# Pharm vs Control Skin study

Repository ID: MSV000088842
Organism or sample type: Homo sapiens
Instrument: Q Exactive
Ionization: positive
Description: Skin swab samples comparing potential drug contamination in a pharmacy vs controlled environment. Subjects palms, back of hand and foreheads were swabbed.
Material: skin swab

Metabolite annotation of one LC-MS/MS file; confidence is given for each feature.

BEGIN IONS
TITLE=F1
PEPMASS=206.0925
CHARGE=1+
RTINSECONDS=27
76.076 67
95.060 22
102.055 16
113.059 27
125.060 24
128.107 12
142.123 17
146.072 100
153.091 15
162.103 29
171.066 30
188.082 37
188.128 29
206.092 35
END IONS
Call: C10H12N3O2+; most likely C10H11N3O2 as [M+H]+. No structure assigned. Confidence 0.78.
Annotated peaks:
95.060 = C5H7N2+
102.055 = C4H8NO2+
113.059 = C6H9O2+ loss of C4H3N3
125.060 = C7H9O2+ loss of C3H3N3
146.072 = C8H8N3+ loss of C2H4O2
162.103 = C9H12N3+ loss of CO2
188.082 = C10H10N3O+ loss of H2O
206.092 = precursor

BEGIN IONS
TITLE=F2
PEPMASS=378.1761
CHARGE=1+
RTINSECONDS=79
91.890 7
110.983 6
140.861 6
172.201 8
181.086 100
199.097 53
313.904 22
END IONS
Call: Composition C16H28NO9+; not identified further. Confidence 0.94.
Candidates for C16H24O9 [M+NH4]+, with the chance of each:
Deoxyloganic acid (Not validated), CC1CCC2C(C(=O)O)=COC(OC3OC(CO)C(O)C(O)C3O)C12, p=0.08
CC1CCC2C(C(=O)OC3OC(CO)C(O)C(O)C3O)=COC(O)C12, p=0.06
other, p=0.86
Annotated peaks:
181.086 = C10H13O3+
199.097 = C10H15O4+

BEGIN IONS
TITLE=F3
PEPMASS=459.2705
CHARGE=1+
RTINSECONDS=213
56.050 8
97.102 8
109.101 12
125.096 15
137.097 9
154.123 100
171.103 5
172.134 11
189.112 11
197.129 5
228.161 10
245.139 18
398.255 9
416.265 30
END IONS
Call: C22H39N2O8+; most likely C22H38N2O8 as [M+H]+. No structure assigned. Confidence 0.90.
Annotated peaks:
56.050 = C3H6N+
97.102 = C7H13+
109.101 = C8H13+
125.096 = C8H13O+
137.097 = C9H13O+
154.123 = C9H16NO+
172.134 = C9H18NO2+
189.112 = C9H17O4+
197.129 = C10H17N2O2+
245.139 = C12H21O5+
398.255 = C21H36NO6+ loss of CH3NO2
416.265 = C21H38NO7+ loss of HNCO

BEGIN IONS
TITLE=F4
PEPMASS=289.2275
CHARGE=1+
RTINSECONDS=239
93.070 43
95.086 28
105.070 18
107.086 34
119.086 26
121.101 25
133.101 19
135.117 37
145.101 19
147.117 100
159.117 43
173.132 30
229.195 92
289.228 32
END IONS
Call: Composition C18H29N2O+; not identified further. Confidence 0.96.
Annotated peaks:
93.070 = C7H9+
95.086 = C7H11+
105.070 = C8H9+
107.086 = C8H11+
119.086 = C9H11+
121.101 = C9H13+
133.101 = C10H13+
135.117 = C10H15+
145.101 = C11H13+
147.117 = C11H15+
159.117 = C12H15+
173.132 = C13H17+
229.195 = C17H25+ loss of CH4N2O
289.228 = precursor

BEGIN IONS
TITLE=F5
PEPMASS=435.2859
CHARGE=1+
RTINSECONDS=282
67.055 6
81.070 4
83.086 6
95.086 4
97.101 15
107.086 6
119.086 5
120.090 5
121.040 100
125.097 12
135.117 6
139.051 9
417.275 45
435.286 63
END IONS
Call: The ion is best explained as C24H39N2O5+.
Annotated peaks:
67.055 = C5H7+
81.070 = C6H9+
83.086 = C6H11+
95.086 = C7H11+
97.101 = C7H13+
107.086 = C8H11+
119.086 = C9H11+
121.040 = C6H5N2O+
125.097 = C8H13O+
135.117 = C10H15+
139.051 = C6H7N2O2+
417.275 = C24H37N2O4+ loss of H2O
435.286 = precursor

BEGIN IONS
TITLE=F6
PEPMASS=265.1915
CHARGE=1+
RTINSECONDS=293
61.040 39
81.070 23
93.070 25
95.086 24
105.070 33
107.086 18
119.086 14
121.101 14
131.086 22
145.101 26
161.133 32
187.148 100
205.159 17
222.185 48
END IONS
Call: Formula only (level 4): ion C15H25N2O2+; adduct uncertain.
Annotated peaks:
81.070 = C6H9+
93.070 = C7H9+
95.086 = C7H11+
105.070 = C8H9+
107.086 = C8H11+
119.086 = C9H11+
121.101 = C9H13+
131.086 = C10H11+
145.101 = C11H13+
161.133 = C12H17+
187.148 = C14H19+ loss of CH6N2O2
205.159 = C14H21O+ loss of CH4N2O
222.185 = C14H24NO+ loss of HNCO

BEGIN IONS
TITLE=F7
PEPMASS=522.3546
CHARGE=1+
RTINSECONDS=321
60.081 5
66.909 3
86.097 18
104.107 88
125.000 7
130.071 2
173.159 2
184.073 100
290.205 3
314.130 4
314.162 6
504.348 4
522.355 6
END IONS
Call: Level 3: LPC 18:1 | C26H52NO7P | [M+H]+. Double-bond position and branching are not determined.
Annotated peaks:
60.081 = C3H10N+
86.097 = C5H12N+
104.107 = C5H14NO+
125.000 = C2H6O4P+
184.073 = C5H15NO4P+
522.355 = precursor

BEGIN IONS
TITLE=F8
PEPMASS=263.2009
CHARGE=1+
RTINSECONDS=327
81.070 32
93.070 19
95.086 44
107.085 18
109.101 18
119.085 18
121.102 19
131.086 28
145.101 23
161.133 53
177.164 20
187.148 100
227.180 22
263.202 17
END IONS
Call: Composition C17H27O2+; not identified further. Confidence 1.00.
Annotated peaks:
81.070 = C6H9+
93.070 = C7H9+
95.086 = C7H11+
107.085 = C8H11+
109.101 = C8H13+
119.085 = C9H11+
121.102 = C9H13+
131.086 = C10H11+
145.101 = C11H13+
161.133 = C12H17+
177.164 = C13H21+ loss of C4H6O2
187.148 = C14H19+ loss of C3H8O2
227.180 = C17H23+ loss of 2 H2O
263.202 = precursor

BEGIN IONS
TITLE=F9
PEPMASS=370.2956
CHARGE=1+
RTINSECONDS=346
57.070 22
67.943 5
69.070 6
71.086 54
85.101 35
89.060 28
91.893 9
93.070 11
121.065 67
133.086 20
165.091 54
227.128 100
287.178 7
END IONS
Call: C21H40NO4+; most likely C21H36O4 as [M+NH4]+. No structure assigned. Confidence 0.97.
Candidates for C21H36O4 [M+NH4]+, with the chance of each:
CCCCCCC(C)(C)c1ccc(OCCOCCOCCO)cc1, p=0.30
other, p=0.70
Annotated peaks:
57.070 = C4H9+
69.070 = C5H9+
71.086 = C5H11+
85.101 = C6H13+
93.070 = C7H9+
121.065 = C8H9O+
165.091 = C10H13O2+
227.128 = C12H19O4+
